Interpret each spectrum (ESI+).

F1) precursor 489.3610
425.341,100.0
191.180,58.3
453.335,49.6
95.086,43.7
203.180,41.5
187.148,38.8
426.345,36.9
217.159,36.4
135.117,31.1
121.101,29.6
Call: Ion C30H49O5+, likely [M+H]+ of C30H48O5; structure open. Class: Prenol lipids. Estimated probability 0.91. RT = 4.4 min.
Annotated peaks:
- 453.335: C30H45O3+ (loss of 2 H2O)
- 425.341: C29H45O2+ (loss of CH2O2 + H2O)
- 217.159: C15H21O+
- 203.180: C15H23+
- 191.180: C14H23+
- 187.148: C14H19+
- 135.117: C10H15+
- 121.101: C9H13+
- 95.086: C7H11+

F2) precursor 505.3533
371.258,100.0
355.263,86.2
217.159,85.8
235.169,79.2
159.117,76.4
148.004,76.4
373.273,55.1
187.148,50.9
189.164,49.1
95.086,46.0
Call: The ion is C30H49O6+. Estimated probability 1.00. RT = 3.7 min.
Annotated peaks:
- 373.273: C24H37O3+ (loss of C6H12O3)
- 371.258: C24H35O3+ (loss of C6H14O3)
- 355.263: C24H35O2+ (loss of C6H14O4)
- 235.169: C15H23O2+
- 217.159: C15H21O+
- 189.164: C14H21+
- 187.148: C14H19+
- 159.117: C12H15+
- 95.086: C7H11+

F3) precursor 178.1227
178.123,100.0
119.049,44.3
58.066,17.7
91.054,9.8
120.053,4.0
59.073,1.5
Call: The ion is C11H16NO+. Class: Benzene and substituted derivatives. Estimated probability 1.00. RT = 4.0 min.
Annotated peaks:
- 178.123: C11H16NO+ precursor
- 119.049: C8H7O+ (loss of C3H9N)
- 91.054: C7H7+ (loss of C4H9NO)
- 58.066: C3H8N+ (loss of C8H8O)
Ranked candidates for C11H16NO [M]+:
- (3-formylphenyl)methyl-trimethylazanium, C[N+](C)(C)Cc1cccc(C=O)c1: 0.34
- (2-formylphenyl)methyl-trimethylazanium, C[N+](C)(C)Cc1ccccc1C=O: 0.27
- trimethyl(phenacyl)azanium, C[N+](C)(C)CC(=O)c1ccccc1: 0.16
- (4-formylphenyl)methyl-trimethylazanium, C[N+](C)(C)Cc1ccc(C=O)cc1: 0.04
- something else: 0.19

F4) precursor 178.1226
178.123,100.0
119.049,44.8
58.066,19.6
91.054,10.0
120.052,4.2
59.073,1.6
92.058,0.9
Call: The ion is C11H16NO+. Class: Benzene and substituted derivatives. Estimated probability 1.00. RT = 3.8 min.
Annotated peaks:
- 178.123: C11H16NO+ precursor
- 119.049: C8H7O+ (loss of C3H9N)
- 91.054: C7H7+ (loss of C4H9NO)
- 58.066: C3H8N+ (loss of C8H8O)
Ranked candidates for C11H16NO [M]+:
- (3-formylphenyl)methyl-trimethylazanium, C[N+](C)(C)Cc1cccc(C=O)c1: 0.34
- (2-formylphenyl)methyl-trimethylazanium, C[N+](C)(C)Cc1ccccc1C=O: 0.27
- trimethyl(phenacyl)azanium, C[N+](C)(C)CC(=O)c1ccccc1: 0.16
- (4-formylphenyl)methyl-trimethylazanium, C[N+](C)(C)Cc1ccc(C=O)cc1: 0.04
- something else: 0.19

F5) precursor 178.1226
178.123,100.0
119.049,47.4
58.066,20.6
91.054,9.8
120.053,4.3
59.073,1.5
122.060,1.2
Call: The ion is C11H16NO+. Class: Benzene and substituted derivatives. Estimated probability 1.00. RT = 4.2 min.
Annotated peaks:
- 178.123: C11H16NO+ precursor
- 119.049: C8H7O+ (loss of C3H9N)
- 91.054: C7H7+ (loss of C4H9NO)
- 58.066: C3H8N+ (loss of C8H8O)
Ranked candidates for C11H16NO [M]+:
- (3-formylphenyl)methyl-trimethylazanium, C[N+](C)(C)Cc1cccc(C=O)c1: 0.18
- (2-formylphenyl)methyl-trimethylazanium, C[N+](C)(C)Cc1ccccc1C=O: 0.18
- trimethyl(phenacyl)azanium, C[N+](C)(C)CC(=O)c1ccccc1: 0.16
- (4-formylphenyl)methyl-trimethylazanium, C[N+](C)(C)Cc1ccc(C=O)cc1: 0.04
- something else: 0.44

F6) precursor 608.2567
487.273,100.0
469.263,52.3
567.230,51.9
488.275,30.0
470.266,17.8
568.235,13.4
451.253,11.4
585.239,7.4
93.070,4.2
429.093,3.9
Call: Unassigned. RT = 4.2 min

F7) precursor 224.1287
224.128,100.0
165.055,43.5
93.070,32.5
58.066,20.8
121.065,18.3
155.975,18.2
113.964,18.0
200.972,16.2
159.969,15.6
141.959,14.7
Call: The ion is C12H18NO3+. Estimated probability 1.00. RT = 4.0 min.
Annotated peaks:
- 224.128: C12H18NO3+ precursor
- 165.055: C9H9O3+ (loss of C3H9N)
- 121.065: C8H9O+ (loss of C4H9NO2)
- 93.070: C7H9+ (loss of C5H9NO3)
- 58.066: C3H8N+ (loss of C9H10O3)

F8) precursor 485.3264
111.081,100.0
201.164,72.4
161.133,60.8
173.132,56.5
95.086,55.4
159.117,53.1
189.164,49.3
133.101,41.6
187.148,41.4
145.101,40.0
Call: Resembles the [M+H-H2O]+ spectrum of Asiatic Acid (CC1CCC2(C(=O)O)CCC3(C)C(=CCC4C5(C)CC(O)C(O)C(C)(CO)C5CCC43C)C2C1C, m/z 471.3469); the precursor differs by +O -H2. That gives C30H45O5+. Most simply CH2 oxidized to a carbonyl, position undetermined. The link is tentative. RT = 3.9 min.
Annotated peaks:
- 201.164: C15H21+
- 189.164: C14H21+
- 187.148: C14H19+
- 173.132: C13H17+
- 161.133: C12H17+
- 159.117: C12H15+
- 145.101: C11H13+
- 133.101: C10H13+
- 95.086: C7H11+

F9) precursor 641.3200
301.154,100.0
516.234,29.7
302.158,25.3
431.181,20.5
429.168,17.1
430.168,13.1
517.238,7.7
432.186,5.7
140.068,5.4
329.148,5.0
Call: No annotation. RT = 4.3 min

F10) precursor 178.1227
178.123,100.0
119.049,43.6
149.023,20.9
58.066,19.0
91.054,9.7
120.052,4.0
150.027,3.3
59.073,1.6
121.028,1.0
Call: The ion is C11H16NO+. Estimated probability 1.00. RT = 4.4 min.
Annotated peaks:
- 178.123: C11H16NO+ precursor
- 119.049: C8H7O+ (loss of C3H9N)
- 91.054: C7H7+ (loss of C4H9NO)
- 58.066: C3H8N+ (loss of C8H8O)
Ranked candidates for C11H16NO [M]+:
- (3-formylphenyl)methyl-trimethylazanium, C[N+](C)(C)Cc1cccc(C=O)c1: 0.18
- (2-formylphenyl)methyl-trimethylazanium, C[N+](C)(C)Cc1ccccc1C=O: 0.18
- trimethyl(phenacyl)azanium, C[N+](C)(C)CC(=O)c1ccccc1: 0.16
- (4-formylphenyl)methyl-trimethylazanium, C[N+](C)(C)Cc1ccc(C=O)cc1: 0.04
- something else: 0.44

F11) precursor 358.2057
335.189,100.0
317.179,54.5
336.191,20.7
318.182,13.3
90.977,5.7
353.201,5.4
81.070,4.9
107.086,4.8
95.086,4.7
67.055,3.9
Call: Unassigned. RT = 4.2 min

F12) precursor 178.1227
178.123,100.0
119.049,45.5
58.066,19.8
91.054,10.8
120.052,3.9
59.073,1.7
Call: The ion is C11H16NO+. Class: Benzene and substituted derivatives. Estimated probability 1.00. RT = 4.5 min.
Annotated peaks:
- 178.123: C11H16NO+ precursor
- 119.049: C8H7O+ (loss of C3H9N)
- 91.054: C7H7+ (loss of C4H9NO)
- 58.066: C3H8N+ (loss of C8H8O)
Ranked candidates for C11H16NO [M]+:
- (3-formylphenyl)methyl-trimethylazanium, C[N+](C)(C)Cc1cccc(C=O)c1: 0.34
- (2-formylphenyl)methyl-trimethylazanium, C[N+](C)(C)Cc1ccccc1C=O: 0.27
- trimethyl(phenacyl)azanium, C[N+](C)(C)CC(=O)c1ccccc1: 0.16
- (4-formylphenyl)methyl-trimethylazanium, C[N+](C)(C)Cc1ccc(C=O)cc1: 0.04
- something else: 0.19

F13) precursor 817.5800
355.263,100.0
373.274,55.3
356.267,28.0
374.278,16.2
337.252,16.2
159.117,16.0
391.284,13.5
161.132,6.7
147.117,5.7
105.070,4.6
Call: The ion is C48H81O10+. Class: Steroids and steroid derivatives. Estimated probability 1.00. RT = 4.1 min.
Annotated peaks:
- 391.284: C24H39O4+
- 373.274: C24H37O3+
- 355.263: C24H35O2+
- 337.252: C24H33O+
- 161.132: C12H17+
- 159.117: C12H15+
- 147.117: C11H15+
- 105.070: C8H9+
Ranked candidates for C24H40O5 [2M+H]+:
- cholic acid, CC(CCC(=O)O)C1CCC2C3C(O)CC4CC(O)CCC4(C)C3CC(O)C12C: 0.30
- something else: 0.70

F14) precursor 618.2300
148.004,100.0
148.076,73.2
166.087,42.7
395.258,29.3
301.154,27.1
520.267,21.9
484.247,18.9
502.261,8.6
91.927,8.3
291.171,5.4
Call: Not annotated. RT = 4.2 min

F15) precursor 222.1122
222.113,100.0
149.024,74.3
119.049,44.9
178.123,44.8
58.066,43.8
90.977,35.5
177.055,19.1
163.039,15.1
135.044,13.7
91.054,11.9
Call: The ion is C12H16NO3+. Estimated probability 1.00. RT = 4.4 min.
Annotated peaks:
- 222.113: C12H16NO3+ precursor
- 178.123: C11H16NO+ (loss of CO2)
- 177.055: C10H9O3+ (loss of C2H7N)
- 163.039: C9H7O3+ (loss of C3H9N)
- 149.024: C8H5O3+ (loss of C4H11N)
- 135.044: C8H7O2+ (loss of C4H9NO)
- 119.049: C8H7O+ (loss of C4H9NO2)
- 91.054: C7H7+ (loss of C5H9NO3)
- 58.066: C3H8N+ (loss of C9H8O3)
Ranked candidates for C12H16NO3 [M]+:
- C[N+](C)(C)CC(=O)c1ccc(C(=O)O)cc1 (in silico): 0.09
- C[N+](C)(C)C(C(=O)O)C(=O)c1ccccc1 (in silico): 0.07
- something else: 0.84

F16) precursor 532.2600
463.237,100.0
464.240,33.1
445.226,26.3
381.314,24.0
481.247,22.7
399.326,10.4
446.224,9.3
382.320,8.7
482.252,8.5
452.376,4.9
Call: Not annotated. RT = 4.3 min

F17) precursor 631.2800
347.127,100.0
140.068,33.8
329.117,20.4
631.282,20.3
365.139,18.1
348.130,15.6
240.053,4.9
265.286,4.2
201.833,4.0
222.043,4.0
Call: Unknown. RT = 4.5 min

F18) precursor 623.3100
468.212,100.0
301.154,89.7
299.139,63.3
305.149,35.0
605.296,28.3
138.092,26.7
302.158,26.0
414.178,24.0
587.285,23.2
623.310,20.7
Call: Ion C33H43N4O8+, likely [M+H]+ of C33H42N4O8; structure open. Class: Tetrapyrroles and derivatives. Estimated probability 0.91. RT = 3.8 min.
Annotated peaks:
- 623.310: C33H43N4O8+ precursor
- 605.296: C33H41N4O7+ (loss of H2O)
- 587.285: C33H39N4O6+ (loss of 2 H2O)
- 468.212: C25H30N3O6+ (loss of C8H13NO2)
- 414.178: C22H26N2O6+•
- 305.149: C16H21N2O4+
- 301.154: C17H21N2O3+
- 299.139: C17H19N2O3+
- 138.092: C8H12NO+

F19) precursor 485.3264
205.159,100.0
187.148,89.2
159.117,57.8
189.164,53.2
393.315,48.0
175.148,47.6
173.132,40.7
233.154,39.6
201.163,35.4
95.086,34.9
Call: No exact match. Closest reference: arjunic acid, CC1(C)CCC2(C(=O)O)CCC3(C)C(=CCC4C5(C)CC(O)C(O)C(C)(C)C5CCC43C)C2C1O ([M+H-H2O]+ 471.3469), shifted by +13.9793 (+O -H2). Ion formula C30H45O5+. Likely change: CH2 oxidized to a carbonyl. The link is tentative. RT = 4.1 min.
Annotated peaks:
- 205.159: C14H21O+
- 201.163: C15H21+
- 189.164: C14H21+
- 187.148: C14H19+
- 175.148: C13H19+
- 173.132: C13H17+
- 159.117: C12H15+
- 95.086: C7H11+

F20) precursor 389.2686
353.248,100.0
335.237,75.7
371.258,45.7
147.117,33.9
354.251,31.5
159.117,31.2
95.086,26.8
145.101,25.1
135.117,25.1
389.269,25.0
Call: The ion is C24H37O4+. Class: Steroids and steroid derivatives. Estimated probability 1.00. RT = 4.2 min.
Annotated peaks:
- 389.269: C24H37O4+ precursor
- 371.258: C24H35O3+ (loss of H2O)
- 353.248: C24H33O2+ (loss of 2 H2O)
- 335.237: C24H31O+ (loss of 3 H2O)
- 159.117: C12H15+
- 147.117: C11H15+
- 145.101: C11H13+
- 135.117: C10H15+
- 95.086: C7H11+

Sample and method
Organism: Mus musculus
Acquired on: Q Exactive
Preparation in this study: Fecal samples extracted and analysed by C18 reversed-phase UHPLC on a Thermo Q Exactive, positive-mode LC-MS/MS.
Material: feces
Strain: C57BL/6N
Medium: high-fat diet
Time: day 4 of sleep disruption
Method: C18 RP UHPLC, Q Exactive, positive mode
Latitude and longitude as deposited: 42.06 N, 87.67 W
Treatment: control (no sleep disruption)
Dataset: ONR MouseStudy
Keywords: Sleep Disruption
